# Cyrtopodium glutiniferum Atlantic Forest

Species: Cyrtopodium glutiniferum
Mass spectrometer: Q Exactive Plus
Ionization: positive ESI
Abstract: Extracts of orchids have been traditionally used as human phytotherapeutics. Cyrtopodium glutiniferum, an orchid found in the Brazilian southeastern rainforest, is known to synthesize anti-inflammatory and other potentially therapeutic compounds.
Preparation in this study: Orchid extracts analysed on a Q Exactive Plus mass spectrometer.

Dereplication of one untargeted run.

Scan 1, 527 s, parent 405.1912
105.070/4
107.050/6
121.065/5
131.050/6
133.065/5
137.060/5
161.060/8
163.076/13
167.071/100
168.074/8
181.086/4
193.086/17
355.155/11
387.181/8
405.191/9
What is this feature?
Ion formula C22H29O7+; adduct and structure open. Confidence 1.00.
Peak formulas, by exact mass: 105.070 = C8H9+; 107.050 = C7H7O+; 121.065 = C8H9O+; 131.050 = C9H7O+; 133.065 = C9H9O+; 137.060 = C8H9O2+; 161.060 = C10H9O2+; 163.076 = C10H11O2+; 167.071 = C9H11O3+; 181.086 = C10H13O3+; 193.086 = C11H13O3+; 355.155 = C21H23O5+; 387.181 = C22H27O6+; 405.191 = precursor

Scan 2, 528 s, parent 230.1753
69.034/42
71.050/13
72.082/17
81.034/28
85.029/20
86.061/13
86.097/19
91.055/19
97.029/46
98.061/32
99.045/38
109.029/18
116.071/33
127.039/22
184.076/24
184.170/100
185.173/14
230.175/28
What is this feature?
Likely formula C12H23NO3 ([M+H]+, ion C12H24NO3+). Confidence 0.94.
Peak formulas, by exact mass: 69.034 = C4H5O+; 71.050 = C4H7O+; 72.082 = C4H10N+; 81.034 = C5H5O+; 85.029 = C4H5O2+; 86.061 = C4H8NO+; 86.097 = C5H12N+; 91.055 = C7H7+; 97.029 = C5H5O2+; 98.061 = C5H8NO+; 99.045 = C5H7O2+; 109.029 = C6H5O2+; 116.071 = C5H10NO2+; 184.170 = C11H22NO+; 230.175 = precursor

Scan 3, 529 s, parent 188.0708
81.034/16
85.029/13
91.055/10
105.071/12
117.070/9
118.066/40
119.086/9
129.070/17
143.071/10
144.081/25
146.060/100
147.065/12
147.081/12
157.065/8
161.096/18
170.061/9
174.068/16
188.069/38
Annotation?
Ion formula C11H10NO2+; adduct and structure open. Confidence 1.00.
Peak formulas, by exact mass: 81.034 = C5H5O+; 85.029 = C4H5O2+; 91.055 = C7H7+; 105.071 = C8H9+; 117.070 = C9H9+; 118.066 = C8H8N+; 129.070 = C10H9+; 144.081 = C10H10N+; 146.060 = C9H8NO+; 170.061 = C11H8NO+; 188.069 = precursor

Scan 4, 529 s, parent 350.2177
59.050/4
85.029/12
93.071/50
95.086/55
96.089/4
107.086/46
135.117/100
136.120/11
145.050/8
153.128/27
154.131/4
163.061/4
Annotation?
Likely formula C16H28O7 ([M+NH4]+, ion C16H32NO7+). Likely class: Prenol lipids. Confidence 0.97.
Candidates for C16H28O7 [M+NH4]+, with the chance of each: CC(C)C1(OC2OC(CO)C(O)C(O)C2O)CC=C(CO)CC1 0.05; CC(C)=CCC(O)C(C)=CCOC1OC(CO)C(O)C(O)C1O 0.05; not listed 0.90
Peak formulas, by exact mass: 59.050 = C3H7O+; 85.029 = C4H5O2+; 93.071 = C7H9+; 95.086 = C7H11+; 107.086 = C8H11+; 135.117 = C10H15+; 145.050 = C6H9O4+; 153.128 = C10H17O+; 163.061 = C6H11O5+

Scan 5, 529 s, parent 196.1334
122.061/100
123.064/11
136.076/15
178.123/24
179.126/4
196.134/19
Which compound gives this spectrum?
Ion formula C11H18NO2+; adduct and structure open. Confidence 1.00.
Peak formulas, by exact mass: 122.061 = C7H8NO+; 136.076 = C8H10NO+; 178.123 = C11H16NO+; 196.134 = precursor

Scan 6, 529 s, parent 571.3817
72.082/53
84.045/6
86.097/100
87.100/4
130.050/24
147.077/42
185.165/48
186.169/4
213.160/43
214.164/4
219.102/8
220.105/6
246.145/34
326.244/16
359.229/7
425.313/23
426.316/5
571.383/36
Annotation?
Likely formula C27H50N6O7 ([M+H]+, ion C27H51N6O7+). Likely class: Carboxylic acids and derivatives. Confidence 0.99.
Peak formulas, by exact mass: 72.082 = C4H10N+; 84.045 = C4H6NO+; 86.097 = C5H12N+; 130.050 = C5H8NO3+; 147.077 = C5H11N2O3+; 185.165 = C10H21N2O+; 213.160 = C11H21N2O2+; 219.102 = C13H15O3+; 220.105 = C6H14N5O4+; 246.145 = C10H20N3O4+; 359.229 = C16H31N4O5+; 425.313 = C22H41N4O4+; 571.383 = precursor

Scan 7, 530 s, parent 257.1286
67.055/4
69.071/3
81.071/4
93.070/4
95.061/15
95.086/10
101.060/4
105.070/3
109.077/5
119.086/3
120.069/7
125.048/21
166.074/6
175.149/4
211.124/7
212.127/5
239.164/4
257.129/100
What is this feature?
Ion formula C15H17N2O2+; adduct and structure open. Confidence 0.95.
Peak formulas, by exact mass: 67.055 = C5H7+; 69.071 = C5H9+; 81.071 = C6H9+; 93.070 = C7H9+; 95.061 = C5H7N2+; 95.086 = C7H11+; 101.060 = C5H9O2+; 105.070 = C8H9+; 109.077 = C6H9N2+; 119.086 = C9H11+; 120.069 = C7H8N2+•; 125.048 = C6H7NO2+•; 166.074 = C8H10N2O2+•; 211.124 = C14H15N2+; 257.129 = precursor

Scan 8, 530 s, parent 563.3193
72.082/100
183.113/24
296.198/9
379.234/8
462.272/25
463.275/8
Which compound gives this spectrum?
No annotation.

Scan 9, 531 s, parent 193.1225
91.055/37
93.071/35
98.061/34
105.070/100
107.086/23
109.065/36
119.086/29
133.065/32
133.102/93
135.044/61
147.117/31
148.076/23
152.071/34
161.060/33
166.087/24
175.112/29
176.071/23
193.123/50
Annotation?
Ion formula C12H17O2+; adduct and structure open. Confidence 0.99.
Candidates, with the chance of each: Jasmonic acid, CCC=CCC1C(=O)CCC1CC(=O)O as [M+H-H2O]+ 0.30; CC1CCC2C(=O)CCC(=O)C=C2C1 as [M+H]+ 0.09; spiro[bicyclo[3.2.0]heptane-7,2'-cyclohexane]-1',6-dione, O=C1CCCCC12C(=O)C1CCCC12 as [M+H]+ 0.07; CCC1(C)C2OC(=O)C3C=CCCC321 as [M+H]+ 0.06; CC(=O)OC1CC2CC1C1CC=CC21 as [M+H]+ 0.04; not listed 0.44
Peak formulas, by exact mass: 91.055 = C7H7+; 93.071 = C7H9+; 105.070 = C8H9+; 107.086 = C8H11+; 109.065 = C7H9O+; 119.086 = C9H11+; 133.065 = C9H9O+; 133.102 = C10H13+; 135.044 = C8H7O2+; 147.117 = C11H15+; 175.112 = C12H15O+; 193.123 = precursor

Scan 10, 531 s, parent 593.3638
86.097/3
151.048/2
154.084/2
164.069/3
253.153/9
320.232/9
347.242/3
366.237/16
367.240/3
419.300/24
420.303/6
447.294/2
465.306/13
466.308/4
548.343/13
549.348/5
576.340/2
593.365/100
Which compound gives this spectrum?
Likely formula C27H50N6O7 ([M+Na]+, ion C27H50N6NaO7+). Confidence 0.99.
Peak formulas, by exact mass: 86.097 = C5H12N+; 151.048 = C5H8N2NaO2+; 154.084 = C6H13NNaO2+; 164.069 = C7H11NNaO2+; 320.232 = C16H31N3NaO2+; 447.294 = C19H39N6O6+; 548.343 = C26H47N5NaO6+; 576.340 = C27H47N5NaO7+; 593.365 = precursor

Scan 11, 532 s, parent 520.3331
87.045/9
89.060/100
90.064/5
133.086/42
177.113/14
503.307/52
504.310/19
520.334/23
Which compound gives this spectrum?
Level 3: C22H46O12 | [M+NH4]+ | undecaethylene glycol or isomer | OCCOCCOCCOCCOCCOCCOCCOCCOCCOCCOCCO.
Peak formulas, by exact mass: 87.045 = C4H7O2+; 89.060 = C4H9O2+; 133.086 = C6H13O3+; 177.113 = C8H17O4+; 503.307 = C22H47O12+; 520.334 = precursor

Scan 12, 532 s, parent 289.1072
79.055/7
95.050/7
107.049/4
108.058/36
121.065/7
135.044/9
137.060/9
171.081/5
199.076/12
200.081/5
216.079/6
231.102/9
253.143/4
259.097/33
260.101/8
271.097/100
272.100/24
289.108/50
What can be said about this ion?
Likely formula C16H16O5 ([M+H]+, ion C16H17O5+). Likely class: Benzene and substituted derivatives. Confidence 0.96.
Peak formulas, by exact mass: 79.055 = C6H7+; 95.050 = C6H7O+; 107.049 = C7H7O+; 108.058 = C7H8O+•; 121.065 = C8H9O+; 135.044 = C8H7O2+; 137.060 = C8H9O2+; 171.081 = C12H11O+; 199.076 = C13H11O2+; 231.102 = C14H15O3+; 259.097 = C15H15O4+; 271.097 = C16H15O4+; 289.108 = precursor

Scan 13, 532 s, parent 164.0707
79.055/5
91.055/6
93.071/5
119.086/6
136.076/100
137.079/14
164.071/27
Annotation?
Ion formula C9H10NO2+; adduct and structure open. Confidence 0.99.
Peak formulas, by exact mass: 79.055 = C6H7+; 91.055 = C7H7+; 93.071 = C7H9+; 136.076 = C8H10NO+; 164.071 = precursor

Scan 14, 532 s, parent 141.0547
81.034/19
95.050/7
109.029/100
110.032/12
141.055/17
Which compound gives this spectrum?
Ion formula C7H9O3+; adduct and structure open. Likely class: Phenols. Confidence 1.00.
Peak formulas, by exact mass: 81.034 = C5H5O+; 95.050 = C6H7O+; 109.029 = C6H5O2+; 141.055 = precursor

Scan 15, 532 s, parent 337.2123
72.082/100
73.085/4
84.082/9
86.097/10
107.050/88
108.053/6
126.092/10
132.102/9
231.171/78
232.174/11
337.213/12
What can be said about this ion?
Likely formula C18H28N2O4 ([M+H]+, ion C18H29N2O4+). Confidence 0.99.
Peak formulas, by exact mass: 72.082 = C4H10N+; 84.082 = C5H10N+; 86.097 = C5H12N+; 107.050 = C7H7O+; 126.092 = C7H12NO+; 132.102 = C6H14NO2+; 231.171 = C11H23N2O3+; 337.213 = precursor

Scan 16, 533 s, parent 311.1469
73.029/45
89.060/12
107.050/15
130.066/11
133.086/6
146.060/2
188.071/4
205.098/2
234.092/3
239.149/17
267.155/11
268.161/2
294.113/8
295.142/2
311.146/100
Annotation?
Ion formula C14H24NaO6+; adduct and structure open. This ion alone may not settle the call. Confidence 0.91.
Peak formulas, by exact mass: 73.029 = C3H5O2+; 89.060 = C4H9O2+; 107.050 = C7H7O+; 133.086 = C6H13O3+; 239.149 = C10H23O6+; 311.146 = precursor

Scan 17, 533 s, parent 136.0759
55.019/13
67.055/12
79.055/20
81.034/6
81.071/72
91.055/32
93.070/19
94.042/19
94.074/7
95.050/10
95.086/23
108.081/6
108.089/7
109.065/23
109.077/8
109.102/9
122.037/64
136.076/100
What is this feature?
Ion formula C8H10NO+; adduct and structure open. Confidence 1.00.
Peak formulas, by exact mass: 55.019 = C3H3O+; 67.055 = C5H7+; 79.055 = C6H7+; 81.034 = C5H5O+; 81.071 = C6H9+; 91.055 = C7H7+; 93.070 = C7H9+; 94.042 = C6H6O+•; 95.050 = C6H7O+; 108.081 = C7H10N+; 109.065 = C7H9O+; 136.076 = precursor

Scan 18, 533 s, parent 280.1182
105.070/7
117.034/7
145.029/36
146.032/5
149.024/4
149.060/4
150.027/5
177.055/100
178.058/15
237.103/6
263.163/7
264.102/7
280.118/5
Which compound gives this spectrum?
Ion formula C14H18NO5+; adduct and structure open. Confidence 0.96.
Peak formulas, by exact mass: 105.070 = C8H9+; 117.034 = C8H5O+; 145.029 = C9H5O2+; 149.024 = C8H5O3+; 149.060 = C9H9O2+; 177.055 = C10H9O3+; 280.118 = precursor

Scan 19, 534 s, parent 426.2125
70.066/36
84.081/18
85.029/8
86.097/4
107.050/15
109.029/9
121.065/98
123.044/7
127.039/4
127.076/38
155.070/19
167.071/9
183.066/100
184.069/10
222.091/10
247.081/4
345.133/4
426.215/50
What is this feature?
Ion formula C21H32NO8+; adduct and structure open. Confidence 1.00.
Peak formulas, by exact mass: 85.029 = C4H5O2+; 107.050 = C7H7O+; 109.029 = C6H5O2+; 121.065 = C8H9O+; 123.044 = C7H7O2+; 127.039 = C6H7O3+; 127.076 = C7H11O2+; 155.070 = C8H11O3+; 167.071 = C9H11O3+; 183.066 = C9H11O4+; 247.081 = C10H15O7+; 426.215 = precursor

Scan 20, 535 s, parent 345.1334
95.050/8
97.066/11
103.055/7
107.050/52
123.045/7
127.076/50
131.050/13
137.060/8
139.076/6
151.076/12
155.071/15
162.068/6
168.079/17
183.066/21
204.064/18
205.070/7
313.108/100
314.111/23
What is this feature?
Not annotated.

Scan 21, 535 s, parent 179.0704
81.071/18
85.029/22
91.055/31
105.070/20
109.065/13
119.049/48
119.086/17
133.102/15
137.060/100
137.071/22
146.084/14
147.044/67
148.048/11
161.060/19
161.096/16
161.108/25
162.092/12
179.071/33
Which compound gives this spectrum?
Ion formula C10H11O3+; adduct and structure open. Confidence 1.00.
Peak formulas, by exact mass: 81.071 = C6H9+; 85.029 = C4H5O2+; 91.055 = C7H7+; 105.070 = C8H9+; 109.065 = C7H9O+; 119.049 = C8H7O+; 137.060 = C8H9O2+; 147.044 = C9H7O2+; 161.060 = C10H9O2+; 179.071 = precursor

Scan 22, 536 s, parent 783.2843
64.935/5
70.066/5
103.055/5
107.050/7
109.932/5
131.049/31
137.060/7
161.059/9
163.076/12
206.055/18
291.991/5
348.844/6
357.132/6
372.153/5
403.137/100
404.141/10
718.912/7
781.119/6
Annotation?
Ion formula C38H48NaO16+; adduct and structure open. Confidence 0.96.
Peak formulas, by exact mass: 103.055 = C8H7+; 107.050 = C7H7O+; 131.049 = C9H7O+; 137.060 = C8H9O2+; 163.076 = C10H11O2+; 206.055 = C9H11NaO4+•; 357.132 = C18H22NaO6+; 403.137 = C19H24NaO8+

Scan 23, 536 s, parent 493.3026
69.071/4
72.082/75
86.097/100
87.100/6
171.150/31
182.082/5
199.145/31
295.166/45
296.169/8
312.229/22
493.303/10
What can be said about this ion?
Likely formula C25H40N4O6 ([M+H]+, ion C25H41N4O6+). Likely class: Polypeptides. Confidence 1.00.
Candidates for C25H40N4O6 [M+H]+, with the chance of each: CCC(C)C(NC(=O)C(NC(=O)C(N)C(C)C)C(C)C)C(=O)NC(Cc1ccc(O)cc1)C(=O)O (in silico) 0.13; CC(C)CC(NC(=O)C(NC(=O)C(N)C(C)C)C(C)C)C(=O)NC(Cc1ccc(O)cc1)C(=O)O (in silico) 0.04; not listed 0.83
Peak formulas, by exact mass: 69.071 = C5H9+; 72.082 = C4H10N+; 86.097 = C5H12N+; 171.150 = C9H19N2O+; 182.082 = C9H12NO3+; 199.145 = C10H19N2O2+; 295.166 = C15H23N2O4+; 312.229 = C16H30N3O3+; 493.303 = precursor

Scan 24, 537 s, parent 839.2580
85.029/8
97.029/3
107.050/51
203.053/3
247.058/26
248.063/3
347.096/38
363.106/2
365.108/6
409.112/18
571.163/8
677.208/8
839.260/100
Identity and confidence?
Likely formula C36H48O21 ([M+Na]+, ion C36H48NaO21+). Confidence 0.98.
Peak formulas, by exact mass: 85.029 = C4H5O2+; 97.029 = C5H5O2+; 107.050 = C7H7O+; 203.053 = C6H12NaO6+; 247.058 = C11H12NaO5+; 347.096 = C12H20NaO10+; 363.106 = C16H20NaO8+; 365.108 = C12H22NaO11+; 409.112 = C17H22NaO10+; 677.208 = C30H38NaO16+; 839.260 = precursor

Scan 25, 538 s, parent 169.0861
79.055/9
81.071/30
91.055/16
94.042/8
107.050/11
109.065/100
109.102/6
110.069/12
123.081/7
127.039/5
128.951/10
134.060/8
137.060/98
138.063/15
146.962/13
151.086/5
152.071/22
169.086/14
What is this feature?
Likely formula C9H12O3 ([M+H]+, ion C9H13O3+). Confidence 0.90.
Candidates for C9H12O3 [M+H]+, with the chance of each: 2,6-Dimethoxy-4-methylphenol, COc1cc(C)cc(OC)c1O 0.11; methyl 6-methyl-2-oxocyclohex-3-ene-1-carboxylate, COC(=O)C1C(=O)C=CCC1C 0.05; 4,5-Dimethoxy-2-methylphenol, COc1cc(C)c(O)cc1OC 0.03; not listed 0.81
Peak formulas, by exact mass: 79.055 = C6H7+; 81.071 = C6H9+; 91.055 = C7H7+; 107.050 = C7H7O+; 109.065 = C7H9O+; 123.081 = C8H11O+; 127.039 = C6H7O3+; 137.060 = C8H9O2+; 169.086 = precursor

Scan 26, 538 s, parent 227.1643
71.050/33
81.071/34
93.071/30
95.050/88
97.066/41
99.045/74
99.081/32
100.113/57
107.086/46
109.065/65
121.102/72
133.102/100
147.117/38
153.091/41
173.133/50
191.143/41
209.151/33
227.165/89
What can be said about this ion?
Ion formula C13H23O3+; adduct and structure open. Confidence 1.00.
Peak formulas, by exact mass: 71.050 = C4H7O+; 81.071 = C6H9+; 93.071 = C7H9+; 95.050 = C6H7O+; 97.066 = C6H9O+; 99.045 = C5H7O2+; 99.081 = C6H11O+; 107.086 = C8H11+; 109.065 = C7H9O+; 121.102 = C9H13+; 133.102 = C10H13+; 147.117 = C11H15+; 153.091 = C9H13O2+; 173.133 = C13H17+; 191.143 = C13H19O+; 227.165 = precursor

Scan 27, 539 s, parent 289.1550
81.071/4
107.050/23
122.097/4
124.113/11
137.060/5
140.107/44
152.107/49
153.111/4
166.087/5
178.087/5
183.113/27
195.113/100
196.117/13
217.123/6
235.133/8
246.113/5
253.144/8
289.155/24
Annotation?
Likely formula C16H20N2O3 ([M+H]+, ion C16H21N2O3+). Confidence 0.92.
Peak formulas, by exact mass: 81.071 = C6H9+; 107.050 = C7H7O+; 122.097 = C8H12N+; 124.113 = C8H14N+; 137.060 = C8H9O2+; 140.107 = C8H14NO+; 152.107 = C9H14NO+; 166.087 = C9H12NO2+; 178.087 = C10H12NO2+; 183.113 = C9H15N2O2+; 195.113 = C10H15N2O2+; 217.123 = C14H17O2+; 235.133 = C14H19O3+; 246.113 = C14H16NO3+; 289.155 = precursor

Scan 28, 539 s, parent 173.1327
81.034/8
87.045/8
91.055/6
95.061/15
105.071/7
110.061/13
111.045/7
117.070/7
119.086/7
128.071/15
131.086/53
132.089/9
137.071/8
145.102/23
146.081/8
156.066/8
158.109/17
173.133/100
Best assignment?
Ion formula C13H17+; adduct and structure open. Confidence 0.95.
Peak formulas, by exact mass: 91.055 = C7H7+; 105.071 = C8H9+; 117.070 = C9H9+; 119.086 = C9H11+; 131.086 = C10H11+; 145.102 = C11H13+; 158.109 = C12H14+•; 173.133 = precursor

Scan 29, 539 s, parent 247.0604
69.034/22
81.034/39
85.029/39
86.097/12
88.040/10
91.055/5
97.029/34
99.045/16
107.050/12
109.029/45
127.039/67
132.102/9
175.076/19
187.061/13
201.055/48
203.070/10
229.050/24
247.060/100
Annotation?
The ion is best explained as C13H11O5+. Possibly an in-source product of 24.
Peak formulas, by exact mass: 69.034 = C4H5O+; 81.034 = C5H5O+; 85.029 = C4H5O2+; 91.055 = C7H7+; 97.029 = C5H5O2+; 99.045 = C5H7O2+; 107.050 = C7H7O+; 109.029 = C6H5O2+; 127.039 = C6H7O3+; 175.076 = C11H11O2+; 201.055 = C12H9O3+; 203.070 = C12H11O3+; 229.050 = C13H9O4+; 247.060 = precursor
